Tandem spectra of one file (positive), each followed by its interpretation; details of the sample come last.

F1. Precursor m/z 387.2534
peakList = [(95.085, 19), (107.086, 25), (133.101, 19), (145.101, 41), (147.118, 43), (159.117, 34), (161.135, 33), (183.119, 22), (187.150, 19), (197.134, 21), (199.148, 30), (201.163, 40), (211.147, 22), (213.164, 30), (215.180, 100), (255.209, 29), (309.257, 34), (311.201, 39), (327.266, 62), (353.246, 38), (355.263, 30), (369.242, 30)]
Ion formula C24H35O4+; adduct and structure open. Class: Steroids and steroid derivatives. tR 5.8 min.
Ranked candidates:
  13% Bufalin, CC12CCC(O)CC1CCC1C2CCC2(C)C(c3ccc(=O)oc3)CCC12O as [M+H]+
  4% 3a-7,12-diketo-cholanic-acid, CC(CCC(=O)O)C1CCC2C3C(=O)CC4CC(O)CCC4(C)C3CC(=O)C12C as [M+H-H2O]+
  83% not listed

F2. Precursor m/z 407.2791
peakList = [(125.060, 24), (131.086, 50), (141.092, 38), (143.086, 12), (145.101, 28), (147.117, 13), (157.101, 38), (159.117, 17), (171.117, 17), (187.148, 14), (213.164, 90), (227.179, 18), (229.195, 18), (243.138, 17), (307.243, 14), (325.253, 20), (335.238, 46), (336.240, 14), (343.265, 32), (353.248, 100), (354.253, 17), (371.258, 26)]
C24H39O5+; most likely C24H38O5 as [M+H]+. No structure assigned. tR 5.5 min.
Ranked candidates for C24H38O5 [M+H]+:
  10% CC(CCC(=O)O)C1CCC2C3C(=CC(O)C12C)C1(C)CCC(O)CC1CC3O
  6% 3alpha,12beta-Dihydroxy-11-oxo-5beta-cholan-24-oic Acid, CC(CCC(=O)O)C1CCC2C3CCC4CC(O)CCC4(C)C3C(=O)C(O)C12C
  3% CC(CCC(=O)O)C1CCC2C3C(O)CC4CC(O)CCC4(C)C3C(=O)CC12C
  81% not listed

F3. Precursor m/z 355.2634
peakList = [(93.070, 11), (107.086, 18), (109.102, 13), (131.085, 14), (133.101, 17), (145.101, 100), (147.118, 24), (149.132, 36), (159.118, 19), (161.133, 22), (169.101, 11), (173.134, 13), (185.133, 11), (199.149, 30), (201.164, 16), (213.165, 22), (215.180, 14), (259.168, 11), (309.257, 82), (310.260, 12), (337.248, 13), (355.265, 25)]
Ion formula C24H35O2+; adduct and structure open. Class: Steroids and steroid derivatives. May be an in-source fragment. tR 6.1 min.

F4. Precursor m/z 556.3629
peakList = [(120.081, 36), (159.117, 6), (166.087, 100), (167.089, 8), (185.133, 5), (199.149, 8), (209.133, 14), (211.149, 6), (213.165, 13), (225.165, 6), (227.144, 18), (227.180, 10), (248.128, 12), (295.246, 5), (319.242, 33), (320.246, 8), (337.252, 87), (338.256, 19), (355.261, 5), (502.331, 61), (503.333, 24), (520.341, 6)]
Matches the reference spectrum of Phe-CA. Formula C33H49NO6, ion [M+H]+, structure CC(CCC(=O)NC(Cc1ccccc1)C(=O)O)C1CCC2C3C(O)CC4CC(O)CCC4(C)C3CC(O)C12C. tR 5.9 min.

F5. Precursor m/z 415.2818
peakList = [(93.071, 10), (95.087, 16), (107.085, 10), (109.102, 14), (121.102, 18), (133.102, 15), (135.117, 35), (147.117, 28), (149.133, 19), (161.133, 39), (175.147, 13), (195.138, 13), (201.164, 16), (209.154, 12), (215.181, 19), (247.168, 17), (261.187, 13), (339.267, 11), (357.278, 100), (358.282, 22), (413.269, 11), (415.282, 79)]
Ion formula C24H40NaO4+; adduct and structure open. May be an in-source fragment. tR 6.0 min.

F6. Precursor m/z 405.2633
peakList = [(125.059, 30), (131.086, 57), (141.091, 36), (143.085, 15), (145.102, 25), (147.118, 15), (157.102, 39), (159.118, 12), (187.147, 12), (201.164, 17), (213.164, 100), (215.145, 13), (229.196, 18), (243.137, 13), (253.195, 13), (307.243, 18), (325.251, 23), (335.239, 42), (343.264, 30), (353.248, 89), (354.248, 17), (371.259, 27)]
Ion formula C24H37O5+; adduct and structure open. tR 5.5 min.

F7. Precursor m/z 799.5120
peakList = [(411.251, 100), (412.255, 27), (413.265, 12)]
Ion formula C48H72NaO8+; adduct and structure open. Class: Steroids and steroid derivatives. tR 6.1 min.

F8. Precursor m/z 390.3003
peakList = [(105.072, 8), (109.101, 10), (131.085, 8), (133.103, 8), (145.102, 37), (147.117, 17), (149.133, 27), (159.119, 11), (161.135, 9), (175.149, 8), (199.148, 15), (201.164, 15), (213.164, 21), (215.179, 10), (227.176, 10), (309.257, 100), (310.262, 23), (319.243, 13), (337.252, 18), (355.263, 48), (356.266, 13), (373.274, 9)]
Ion formula C24H40NO3+; adduct and structure open. tR 5.5 min.
Ranked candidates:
  7% CC(CCC(=O)O)C1CCC2C3=CCC4CCCCC4(C)C3CC(=O)C21C as [M+NH4]+ (in silico)
  3% CC(CCC(=O)O)C1CCC2C3CCC4CC(N)CCC4(C)C3CC(=O)C12C as [M+H]+ (in silico)
  90% not listed

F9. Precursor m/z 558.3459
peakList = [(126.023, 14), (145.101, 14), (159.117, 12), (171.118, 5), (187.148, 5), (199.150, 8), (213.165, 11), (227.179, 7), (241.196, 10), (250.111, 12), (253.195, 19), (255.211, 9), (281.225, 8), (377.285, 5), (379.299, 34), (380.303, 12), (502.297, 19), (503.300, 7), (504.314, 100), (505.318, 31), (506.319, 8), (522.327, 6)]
Level 3: related to the [M+H]+ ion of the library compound, CC(CCC(O)C(C)C(=O)NCCS(=O)(=O)O)C1CCC2C3C(O)CC4CC(O)CCC4(C)C3CC(O)C12C, with -O (-15.9949 Da). Formula C29H51NO7S, [M+H]+. The link is tentative. tR 5.5 min.

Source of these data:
Organism or sample type: Acinonyx jubatus
MS platform: maXis
Study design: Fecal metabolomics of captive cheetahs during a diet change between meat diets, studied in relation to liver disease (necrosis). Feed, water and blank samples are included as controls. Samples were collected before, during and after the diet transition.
Material: feces
Time: DAY 1
Health: healthy
Treatment: diet change to new meat diet
Method: C18 positive ESI maXis
Title: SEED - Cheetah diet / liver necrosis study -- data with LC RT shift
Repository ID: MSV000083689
